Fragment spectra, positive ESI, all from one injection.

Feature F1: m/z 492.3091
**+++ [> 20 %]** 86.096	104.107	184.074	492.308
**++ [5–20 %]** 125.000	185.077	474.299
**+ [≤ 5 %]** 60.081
Level 3: LPC 16:2 | C24H46NO7P | [M+H]+. The chain is known only by its carbons and double bonds. Elutes at 15.9 min.
Peak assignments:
m/z 60.081 C3H10N+
m/z 86.096 C5H12N+
m/z 104.107 C5H14NO+
m/z 125.000 C2H6O4P+
m/z 184.074 C5H15NO4P+
m/z 474.299 C24H45NO6P+ (H2O lost)
m/z 492.308 C24H47NO7P+ precursor

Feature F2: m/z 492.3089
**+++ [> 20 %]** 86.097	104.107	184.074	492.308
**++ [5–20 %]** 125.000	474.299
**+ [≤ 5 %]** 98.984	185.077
Lipid: LPC 16:2 (C24H46NO7P, [M+H]+). Elutes at 15.9 min.
Peak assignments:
m/z 86.097 C5H12N+
m/z 98.984 H4O4P+
m/z 104.107 C5H14NO+
m/z 125.000 C2H6O4P+
m/z 184.074 C5H15NO4P+
m/z 474.299 C24H45NO6P+ (H2O lost)
m/z 492.308 C24H47NO7P+ precursor

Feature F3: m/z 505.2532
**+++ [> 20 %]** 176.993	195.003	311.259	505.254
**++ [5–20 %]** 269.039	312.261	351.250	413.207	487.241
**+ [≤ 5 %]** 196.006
Lipid LPG 16:1 (C22H43O9P, [M+Na]+); chains and positions are not fixed. Elutes at 16.2 min.
Peak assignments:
m/z 176.993 C3H7NaO5P+
m/z 195.003 C3H9NaO6P+
m/z 311.259 C19H35O3+
m/z 351.250 C19H36NaO4+
m/z 413.207 C19H35NaO6P+ (C3H8O3 lost)
m/z 505.254 C22H43NaO9P+ precursor

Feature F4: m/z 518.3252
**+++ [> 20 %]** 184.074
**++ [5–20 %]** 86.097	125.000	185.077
Level 3: LPC 18:3 | C26H48NO7P | [M+H]+. The chain is known only by its carbons and double bonds. Elutes at 16.4 min.
Peak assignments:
m/z 86.097 C5H12N+
m/z 125.000 C2H6O4P+
m/z 184.074 C5H15NO4P+

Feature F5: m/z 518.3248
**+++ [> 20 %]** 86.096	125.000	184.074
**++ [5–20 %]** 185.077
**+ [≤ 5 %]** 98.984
Level 3: LPC 18:3 | C26H48NO7P | [M+H]+. Double-bond position and branching are not determined. Elutes at 16.4 min.
Peak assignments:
m/z 86.096 C5H12N+
m/z 98.984 H4O4P+
m/z 125.000 C2H6O4P+
m/z 184.074 C5H15NO4P+

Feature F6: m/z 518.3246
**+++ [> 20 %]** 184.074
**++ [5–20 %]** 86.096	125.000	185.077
Lipid: LPC 18:3 (C26H48NO7P, [M+H]+). The chain is known only by its carbons and double bonds. Elutes at 16.4 min.
Peak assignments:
m/z 86.096 C5H12N+
m/z 125.000 C2H6O4P+
m/z 184.074 C5H15NO4P+

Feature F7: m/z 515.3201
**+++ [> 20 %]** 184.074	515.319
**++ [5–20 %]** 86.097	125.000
Unassigned. Elutes at 16.6 min.

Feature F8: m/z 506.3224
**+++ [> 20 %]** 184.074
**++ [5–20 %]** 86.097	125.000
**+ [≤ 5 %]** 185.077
Composition C25H49NO7P+; not identified further. Class: Glycerophospholipids. Elutes at 16.6 min.
Peak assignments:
m/z 86.097 C5H12N+
m/z 125.000 C2H6O4P+
m/z 184.074 C5H15NO4P+

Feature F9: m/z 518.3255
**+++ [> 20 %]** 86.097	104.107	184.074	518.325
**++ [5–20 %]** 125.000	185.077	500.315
LPC 18:3, C26H48NO7P, [M+H]+; lysophosphatidylcholine by its class-specific fragments. Elutes at 16.8 min.
Peak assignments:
m/z 86.097 C5H12N+
m/z 104.107 C5H14NO+
m/z 125.000 C2H6O4P+
m/z 184.074 C5H15NO4P+
m/z 500.315 C26H47NO6P+ (H2O lost)
m/z 518.325 C26H49NO7P+ precursor

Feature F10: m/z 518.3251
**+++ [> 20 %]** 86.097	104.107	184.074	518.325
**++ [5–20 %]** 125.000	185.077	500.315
Lipid: LPC 18:3 (C26H48NO7P, [M+H]+). Elutes at 16.8 min.
Peak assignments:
m/z 86.097 C5H12N+
m/z 104.107 C5H14NO+
m/z 125.000 C2H6O4P+
m/z 184.074 C5H15NO4P+
m/z 500.315 C26H47NO6P+ (H2O lost)
m/z 518.325 C26H49NO7P+ precursor

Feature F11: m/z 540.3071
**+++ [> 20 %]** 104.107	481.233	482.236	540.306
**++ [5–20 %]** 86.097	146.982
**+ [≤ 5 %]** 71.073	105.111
Composition C26H48NNaO7P+; not identified further. Class: Glycerophospholipids. Elutes at 16.8 min.
Peak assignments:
m/z 86.097 C5H12N+
m/z 104.107 C5H14NO+
m/z 146.982 C2H5NaO4P+
m/z 481.233 C23H39NaO7P+ (C3H9N lost)
m/z 540.306 C26H48NNaO7P+ precursor

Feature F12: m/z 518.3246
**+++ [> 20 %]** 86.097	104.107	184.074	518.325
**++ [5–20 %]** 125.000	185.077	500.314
LPC 18:3, C26H48NO7P, [M+H]+; lysophosphatidylcholine by its class-specific fragments. Elutes at 16.8 min.
Peak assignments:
m/z 86.097 C5H12N+
m/z 104.107 C5H14NO+
m/z 125.000 C2H6O4P+
m/z 184.074 C5H15NO4P+
m/z 500.314 C26H47NO6P+ (H2O lost)
m/z 518.325 C26H49NO7P+ precursor

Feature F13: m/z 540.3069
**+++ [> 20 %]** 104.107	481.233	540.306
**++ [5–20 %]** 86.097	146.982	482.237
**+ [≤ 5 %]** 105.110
Composition C26H48NNaO7P+; not identified further. Class: Glycerophospholipids. Elutes at 16.9 min.
Peak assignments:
m/z 86.097 C5H12N+
m/z 104.107 C5H14NO+
m/z 146.982 C2H5NaO4P+
m/z 481.233 C23H39NaO7P+ (C3H9N lost)
m/z 540.306 C26H48NNaO7P+ precursor

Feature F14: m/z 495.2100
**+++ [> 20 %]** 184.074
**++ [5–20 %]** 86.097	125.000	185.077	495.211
No annotation. Elutes at 16.9 min.

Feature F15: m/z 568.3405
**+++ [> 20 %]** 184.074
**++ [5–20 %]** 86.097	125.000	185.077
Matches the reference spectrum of LPC 22:6: C30H50NO7P, ion [M+H]+. Elutes at 17.3 min.
Peak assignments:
m/z 86.097 C5H12N+
m/z 125.000 C2H6O4P+
m/z 184.074 C5H15NO4P+

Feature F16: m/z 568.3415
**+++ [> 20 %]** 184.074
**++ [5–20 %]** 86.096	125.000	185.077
LPC 22:6, C30H50NO7P, [M+H]+ (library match). Elutes at 17.3 min.
Peak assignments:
m/z 86.096 C5H12N+
m/z 125.000 C2H6O4P+
m/z 184.074 C5H15NO4P+

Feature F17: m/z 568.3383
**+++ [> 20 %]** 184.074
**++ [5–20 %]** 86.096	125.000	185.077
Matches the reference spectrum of LPC 22:6: C30H50NO7P, ion [M+H]+. Elutes at 17.4 min.
Peak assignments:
m/z 86.096 C5H12N+
m/z 125.000 C2H6O4P+
m/z 184.074 C5H15NO4P+

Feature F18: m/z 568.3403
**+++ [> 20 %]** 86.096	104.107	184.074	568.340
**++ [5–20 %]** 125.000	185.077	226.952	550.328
Fragments are those of a lysophosphatidylcholine. Mass fits LPC 22:6, C30H50NO7P, as [M+H]+. Elutes at 17.7 min.
Peak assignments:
m/z 86.096 C5H12N+
m/z 104.107 C5H14NO+
m/z 125.000 C2H6O4P+
m/z 184.074 C5H15NO4P+
m/z 550.328 C30H49NO6P+ (H2O lost)
m/z 568.340 C30H51NO7P+ precursor

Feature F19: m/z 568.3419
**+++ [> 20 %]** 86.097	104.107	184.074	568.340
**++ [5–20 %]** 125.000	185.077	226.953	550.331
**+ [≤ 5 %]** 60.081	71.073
Lipid: LPC 22:6 (C30H50NO7P, [M+H]+). Elutes at 17.8 min.
Peak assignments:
m/z 60.081 C3H10N+
m/z 86.097 C5H12N+
m/z 104.107 C5H14NO+
m/z 125.000 C2H6O4P+
m/z 184.074 C5H15NO4P+
m/z 550.331 C30H49NO6P+ (H2O lost)
m/z 568.340 C30H51NO7P+ precursor

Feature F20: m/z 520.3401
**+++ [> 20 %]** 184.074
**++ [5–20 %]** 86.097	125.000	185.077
Lipid: LPC 18:2 (C26H50NO7P, [M+H]+). Elutes at 17.8 min.
Peak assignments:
m/z 86.097 C5H12N+
m/z 125.000 C2H6O4P+
m/z 184.074 C5H15NO4P+

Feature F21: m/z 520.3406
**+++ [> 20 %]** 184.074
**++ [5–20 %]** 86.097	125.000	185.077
C26H50NO7P, seen as [M+H]+: LPC 18:2. Elutes at 17.9 min.
Peak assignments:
m/z 86.097 C5H12N+
m/z 125.000 C2H6O4P+
m/z 184.074 C5H15NO4P+

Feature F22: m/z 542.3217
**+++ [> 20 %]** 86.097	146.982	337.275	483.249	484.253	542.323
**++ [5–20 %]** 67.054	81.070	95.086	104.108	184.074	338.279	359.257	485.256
Likely formula C26H50NO7P ([M+Na]+, ion C26H50NNaO7P+). Elutes at 17.9 min.
Peak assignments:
m/z 67.054 C5H7+
m/z 81.070 C6H9+
m/z 86.097 C5H12N+
m/z 95.086 C7H11+
m/z 104.108 C5H14NO+
m/z 146.982 C2H5NaO4P+
m/z 337.275 C21H37O3+
m/z 483.249 C23H41NaO7P+ (C3H9N lost)
m/z 542.323 C26H50NNaO7P+ precursor

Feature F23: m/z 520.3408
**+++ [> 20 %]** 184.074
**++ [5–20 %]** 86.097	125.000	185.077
LPC 18:2, C26H50NO7P, [M+H]+ (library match). Elutes at 17.9 min.
Peak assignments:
m/z 86.097 C5H12N+
m/z 125.000 C2H6O4P+
m/z 184.074 C5H15NO4P+

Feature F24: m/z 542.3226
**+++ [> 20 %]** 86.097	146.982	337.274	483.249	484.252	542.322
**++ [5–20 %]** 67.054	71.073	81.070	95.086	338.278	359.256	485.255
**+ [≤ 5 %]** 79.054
Likely formula C26H50NO7P ([M+Na]+, ion C26H50NNaO7P+). Elutes at 17.9 min.
Peak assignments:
m/z 67.054 C5H7+
m/z 79.054 C6H7+
m/z 81.070 C6H9+
m/z 86.097 C5H12N+
m/z 95.086 C7H11+
m/z 146.982 C2H5NaO4P+
m/z 337.274 C21H37O3+
m/z 359.256 C21H36NaO3+
m/z 483.249 C23H41NaO7P+ (C3H9N lost)
m/z 542.322 C26H50NNaO7P+ precursor

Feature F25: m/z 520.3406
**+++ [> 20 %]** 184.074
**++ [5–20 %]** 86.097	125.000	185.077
Lipid LPC 18:2 (C26H50NO7P, [M+H]+), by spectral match. Elutes at 18.0 min.
Peak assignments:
m/z 86.097 C5H12N+
m/z 125.000 C2H6O4P+
m/z 184.074 C5H15NO4P+

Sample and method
Sample origin: Pseudo-nitzschia multistriata
Mass spectrometer: Bruker Daltonics maXis series
Preparation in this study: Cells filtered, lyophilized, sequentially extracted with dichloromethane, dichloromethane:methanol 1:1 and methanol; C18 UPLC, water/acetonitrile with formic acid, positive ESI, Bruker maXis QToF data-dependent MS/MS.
Material: cell pellet endo-metabolites
Medium: artificial sea water
Study: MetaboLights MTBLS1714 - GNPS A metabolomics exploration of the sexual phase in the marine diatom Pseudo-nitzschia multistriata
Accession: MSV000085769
